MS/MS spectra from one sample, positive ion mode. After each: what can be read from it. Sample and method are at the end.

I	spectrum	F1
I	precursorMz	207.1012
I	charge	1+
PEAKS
[67.0548, 24] C5H7+
[79.0546, 21] C6H7+
[83.0495, 13] C5H7O+
[91.0544, 95] C7H7+
[105.0699, 83] C8H9+
[117.0696, 22] C9H9+
[119.0853, 100] C9H11+
[128.0618, 25] C10H8+•
[129.0696, 44] C10H9+
[133.1008, 13] C10H13+
[143.0852, 28] C11H11+
[147.0800, 93] C10H11O+
[161.0953, 14] C11H13O+
[207.1008, 17] C12H15O3+ (precursor)
The ion is C12H15O3+. Confidence 1.00. Energy setting: 27.5.

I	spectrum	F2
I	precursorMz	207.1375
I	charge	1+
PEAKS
[67.0548, 17] C5H7+
[81.0702, 40] C6H9+
[95.0857, 21] C7H11+
[98.9755, 35]
[105.0701, 21] C8H9+
[107.0855, 18] C8H11+
[109.0648, 100] C7H9O+
[111.0804, 58] C7H11O+
[119.0853, 26] C9H11+
[147.1163, 26] C11H15+
[149.0958, 22] C10H13O+
[161.0592, 31]
[189.1268, 24] C13H17O+
[207.1373, 26] C13H19O2+ (precursor)
The ion is C13H19O2+. Confidence 1.00. Energy setting: 27.5.
Candidates for C13H18O2 [M+H]+, with the chance of each: 4-Oxo-b-ionone, CC(=O)C=CC1=C(C)C(=O)CCC1(C)C 6% | CC1=CCC2(O1)C(C)=CC(=O)CC2(C)C 4% | 3,5,5-trimethyl-4-[(E)-3-oxobut-1-enyl]cyclohex-3-en-1-one, CC(=O)C=CC1=C(C)CC(=O)CC1(C)C 4% | not listed 86%

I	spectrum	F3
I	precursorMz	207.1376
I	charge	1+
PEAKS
[55.0550, 6] C4H7+
[67.0548, 31] C5H7+
[79.0546, 6] C6H7+
[85.0653, 6] C5H9O+
[93.0700, 13] C7H9+
[95.0857, 100] C7H11+
[105.0700, 10] C8H9+
[107.0857, 14] C8H11+
[119.0854, 16] C9H11+
[121.1010, 9] C9H13+
[123.0803, 21] C8H11O+
[149.0957, 34] C10H13O+
[189.1271, 7] C13H17O+
[207.1374, 11] C13H19O2+ (precursor)
The ion is C13H19O2+. Confidence 1.00. Energy setting: 27.5.
Candidates for C13H18O2 [M+H]+, with the chance of each: 4-Oxo-b-ionone, CC(=O)C=CC1=C(C)C(=O)CCC1(C)C 8% | 3,5,5-trimethyl-4-[(E)-3-oxobut-1-enyl]cyclohex-2-en-1-one, CC(=O)C=CC1C(C)=CC(=O)CC1(C)C 5% | not listed 87%

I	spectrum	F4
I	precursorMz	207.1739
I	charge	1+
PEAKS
[81.0701, 24] C6H9+
[93.0699, 33] C7H9+
[95.0857, 32] C7H11+
[105.0699, 27] C8H9+
[107.0856, 67] C8H11+
[119.0855, 42] C9H11+
[120.0196, 23]
[133.1008, 39] C10H13+
[135.1165, 100] C10H15+
[143.0360, 24]
[147.1167, 30] C11H15+
[161.0459, 18]
[189.1631, 62] C14H21+
[207.1740, 36] C14H23O+ (precursor)
The ion is C14H23O+. Confidence 1.00. Energy setting: 27.5.

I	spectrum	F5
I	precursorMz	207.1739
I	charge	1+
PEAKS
[69.0704, 14] C5H9+
[79.0547, 15] C6H7+
[81.0703, 19] C6H9+
[93.0701, 33] C7H9+
[95.0857, 39] C7H11+
[105.0700, 31] C8H9+
[107.0856, 67] C8H11+
[109.1011, 17] C8H13+
[119.0854, 52] C9H11+
[133.1009, 53] C10H13+
[135.1165, 100] C10H15+
[147.1163, 35] C11H15+
[189.1631, 94] C14H21+
[207.1736, 46] C14H23O+ (precursor)
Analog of b-Caryophyllene oxide (C=C1CCC2OC2(C)CCC2C1CC2(C)C); mass difference -14.0157, -CH2. 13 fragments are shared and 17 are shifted. Ion C14H23O+, neutral C14H22O. Probably one CH2 fewer (demethylated form or lower homolog); the site is not known. The formula is firmer than the structure. Energy setting: 27.5.

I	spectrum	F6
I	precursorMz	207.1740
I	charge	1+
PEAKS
[81.0702, 13] C6H9+
[91.0543, 13] C7H7+
[93.0701, 30] C7H9+
[95.0857, 35] C7H11+
[105.0701, 29] C8H9+
[107.0856, 65] C8H11+
[119.0854, 50] C9H11+
[133.1009, 50] C10H13+
[135.1165, 100] C10H15+
[147.1165, 35] C11H15+
[151.1116, 13] C10H15O+
[163.1476, 16] C12H19+
[189.1633, 88] C14H21+
[207.1741, 45] C14H23O+ (precursor)
The ion is C14H23O+. Confidence 1.00. Energy setting: 27.5.

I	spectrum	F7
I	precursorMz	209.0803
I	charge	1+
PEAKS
[78.0468, 16] C6H6+•
[91.0545, 54] C7H7+
[93.0338, 15] C6H5O+
[93.0701, 16] C7H9+
[95.0494, 26] C6H7O+
[103.0545, 15] C8H7+
[106.0414, 100] C7H6O+•
[121.0646, 65] C8H9O+
[125.0594, 14] C7H9O2+
[134.0356, 14] C8H6O2+•
[137.0596, 19] C8H9O2+
[149.0593, 56] C9H9O2+
[153.0902, 16] C9H13O2+
[177.0537, 16] C10H9O3+
The ion is C11H13O4+. Confidence 1.00. Energy setting: 27.5.

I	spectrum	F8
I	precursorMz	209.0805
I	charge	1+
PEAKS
[55.0186, 15] C3H3O+
[65.0392, 15] C5H5+
[78.0468, 21] C6H6+•
[91.0545, 60] C7H7+
[93.0338, 15] C6H5O+
[95.0493, 26] C6H7O+
[103.0542, 20] C8H7+
[106.0414, 100] C7H6O+•
[121.0646, 74] C8H9O+
[134.0359, 15] C8H6O2+•
[137.0593, 23] C8H9O2+
[149.0593, 70] C9H9O2+
[153.0907, 16] C9H13O2+
[177.0538, 21] C10H9O3+
The ion is C11H13O4+. Confidence 1.00. Energy setting: 27.5.

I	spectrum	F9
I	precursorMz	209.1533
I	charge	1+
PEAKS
[55.0550, 49] C4H7+
[81.0702, 17] C6H9+
[83.0495, 30] C5H7O+
[83.0858, 22] C6H11+
[95.0493, 100] C6H7O+
[107.0855, 16] C8H11+
[109.0649, 38] C7H9O+
[109.1013, 17] C8H13+
[121.1009, 19] C9H13+
[133.1009, 20] C10H13+
[151.1113, 17] C10H15O+
[153.0904, 15] C9H13O2+
[167.1425, 22] C11H19O+
[209.1529, 29] C13H21O2+ (precursor)
The ion is C13H21O2+. Confidence 1.00. Energy setting: 27.5.

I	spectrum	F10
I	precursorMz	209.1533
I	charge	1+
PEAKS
[55.0550, 100] C4H7+
[81.0703, 18] C6H9+
[83.0495, 63] C5H7O+
[83.0859, 38] C6H11+
[93.0701, 13] C7H9+
[95.0494, 14] C6H7O+
[107.0855, 24] C8H11+
[109.0649, 28] C7H9O+
[109.1012, 22] C8H13+
[125.0959, 16] C8H13O+
[133.1009, 15] C10H13+
[151.1114, 34] C10H15O+
[167.1426, 44] C11H19O+
[209.1529, 27] C13H21O2+ (precursor)
The ion is C13H21O2+. Confidence 1.00. Energy setting: 27.5.

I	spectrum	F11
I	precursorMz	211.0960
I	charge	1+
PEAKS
[79.0546, 11] C6H7+
[91.0545, 15] C7H7+
[95.0494, 12] C6H7O+
[105.0700, 20] C8H9+
[118.0412, 7]
[119.0490, 10] C8H7O+
[123.0439, 71] C7H7O2+
[133.0646, 12] C9H9O+
[147.0438, 9] C9H7O2+
[150.0668, 9]
[151.0750, 39] C9H11O2+
[179.0697, 100] C10H11O3+
[193.0854, 14] C11H13O3+
[211.0962, 14] C11H15O4+ (precursor)
The ion is C11H15O4+. Confidence 1.00. Energy setting: 27.5.

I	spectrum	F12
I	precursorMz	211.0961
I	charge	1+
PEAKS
[56.9655, 5]
[78.0468, 4]
[98.9756, 3]
[121.0282, 10] C7H5O2+
[123.0439, 14] C7H7O2+
[124.0515, 4]
[134.0598, 4]
[151.0386, 3]
[152.0466, 4]
[152.0701, 4]
[167.0697, 100] C9H11O3+
Ion C11H15O4+, likely [M+H]+ of C11H14O4; structure open. Likely class: Phenols. Confidence 0.84. Energy setting: 27.5.

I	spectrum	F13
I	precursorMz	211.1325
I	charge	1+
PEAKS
[55.0186, 22] C3H3O+
[55.0550, 22] C4H7+
[67.0548, 38] C5H7+
[69.0704, 19] C5H9+
[79.0546, 25] C6H7+
[81.0703, 100] C6H9+
[91.0545, 34] C7H7+
[95.0857, 22] C7H11+
[105.0700, 39] C8H9+
[119.0854, 29] C9H11+
[121.1011, 17] C9H13+
[123.1167, 19] C9H15+
[147.1164, 31] C11H15+
[167.0698, 15] C9H11O3+
The ion is C12H19O3+. Confidence 1.00. Energy setting: 27.5.

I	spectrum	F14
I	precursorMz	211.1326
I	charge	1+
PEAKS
[55.0550, 35] C4H7+
[56.9655, 34]
[57.0342, 77] C3H5O+
[67.0548, 45] C5H7+
[69.0704, 24] C5H9+
[79.0547, 58] C6H7+
[81.0703, 42] C6H9+
[91.0545, 100] C7H7+
[93.0701, 55] C7H9+
[95.0495, 31] C6H7O+
[95.0857, 30] C7H11+
[109.0649, 24] C7H9O+
[117.0698, 22] C9H9+
[119.0855, 32] C9H11+
The ion is C12H19O3+. Confidence 1.00. Energy setting: 27.5.

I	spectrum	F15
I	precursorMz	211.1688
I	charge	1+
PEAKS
[55.0550, 19] C4H7+
[67.0548, 36] C5H7+
[69.0704, 30] C5H9+
[81.0702, 36] C6H9+
[93.0701, 16] C7H9+
[95.0856, 50] C7H11+
[107.0856, 28] C8H11+
[109.1012, 100] C8H13+
[119.0854, 30]
[123.0801, 19] C8H11O+
[133.1008, 34] C10H13+
[135.1164, 46] C10H15+
[137.0957, 18] C9H13O+
[175.1479, 22] C13H19+
Level 3: related to the [M+H-H2O]+ ion of 12-Hydroxy lauric acid, O=C(O)CCCCCCCCCCCO, with +C (+12.0000 Da). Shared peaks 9, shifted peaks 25. Ion formula C13H23O2+. The formula is firmer than the structure. Energy setting: 27.5.

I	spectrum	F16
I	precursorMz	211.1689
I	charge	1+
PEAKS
[81.0703, 18] C6H9+
[91.0544, 10] C7H7+
[93.0701, 18] C7H9+
[95.0857, 30] C7H11+
[105.0700, 22] C8H9+
[107.0856, 31] C8H11+
[109.1011, 20] C8H13+
[119.0854, 55]
[123.0437, 9]
[133.1008, 100] C10H13+
[135.1164, 40] C10H15+
[137.0959, 16] C9H13O+
[167.0697, 36]
[175.1476, 54] C13H19+
Ion C13H23O2+, likely [M+H]+ of C13H22O2; structure open. Confidence 0.92. Energy setting: 27.5.

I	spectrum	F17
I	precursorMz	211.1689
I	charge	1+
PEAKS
[55.0549, 24] C4H7+
[67.0548, 39] C5H7+
[69.0704, 20] C5H9+
[81.0703, 43] C6H9+
[93.0699, 16] C7H9+
[95.0857, 47] C7H11+
[107.0855, 30] C8H11+
[109.1013, 100] C8H13+
[119.0857, 27]
[133.1009, 15] C10H13+
[135.1165, 58] C10H15+
[137.0959, 20] C9H13O+
[175.1478, 20] C13H19+
[193.1580, 16] C13H21O+
The ion is C13H23O2+. Confidence 1.00. Energy setting: 27.5.

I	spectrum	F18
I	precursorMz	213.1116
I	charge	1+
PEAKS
[79.0546, 11] C6H7+
[91.0545, 12] C7H7+
[95.0493, 5] C6H7O+
[103.0540, 8] C8H7+
[105.0701, 7] C8H9+
[107.0492, 63] C7H7O+
[115.0541, 5] C9H7+
[123.0437, 9] C7H7O2+
[124.0517, 6]
[135.0803, 15] C9H11O+
[163.0748, 19] C10H11O2+
[167.0698, 100] C9H11O3+
[195.1013, 10] C11H15O3+
[213.1116, 4] C11H17O4+ (precursor)
The ion is C11H17O4+. Likely class: Phenols. Confidence 1.00. Energy setting: 27.5.

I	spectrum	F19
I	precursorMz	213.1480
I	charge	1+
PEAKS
[55.0549, 36] C4H7+
[57.0706, 18] C4H9+
[81.0702, 18] C6H9+
[88.0759, 22]
[93.0699, 26] C7H9+
[95.0857, 16] C7H11+
[107.0857, 26] C8H11+
[111.0440, 100] C6H7O2+
[125.0595, 44] C7H9O2+
[135.0800, 23] C9H11O+
[135.1166, 19] C10H15+
[145.1007, 18] C11H13+
[163.1117, 16] C11H15O+
[181.1218, 35] C11H17O2+
Ion C12H21O3+, likely [M+H]+ of C12H20O3; structure open. Confidence 0.95. Energy setting: 27.5.

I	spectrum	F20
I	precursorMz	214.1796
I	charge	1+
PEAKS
[55.0549, 23] C4H7+
[67.0548, 79] C5H7+
[70.0656, 41] C4H8N+
[71.0496, 27] C4H7O+
[72.0448, 38] C3H6NO+
[79.0546, 45] C6H7+
[81.0702, 89] C6H9+
[86.0604, 27] C4H8NO+
[93.0702, 38] C7H9+
[95.0857, 45] C7H11+
[105.0699, 26] C8H9+
[119.0851, 22] C9H11+
[196.1691, 39] C12H22NO+
[214.1792, 100] C12H24NO2+ (precursor)
Ion C12H24NO2+, likely [M+H]+ of C12H23NO2; structure open. Confidence 0.92. Energy setting: 27.5.

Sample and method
Source given for the study: Nerium oleander
MS platform: Q Exactive
Study: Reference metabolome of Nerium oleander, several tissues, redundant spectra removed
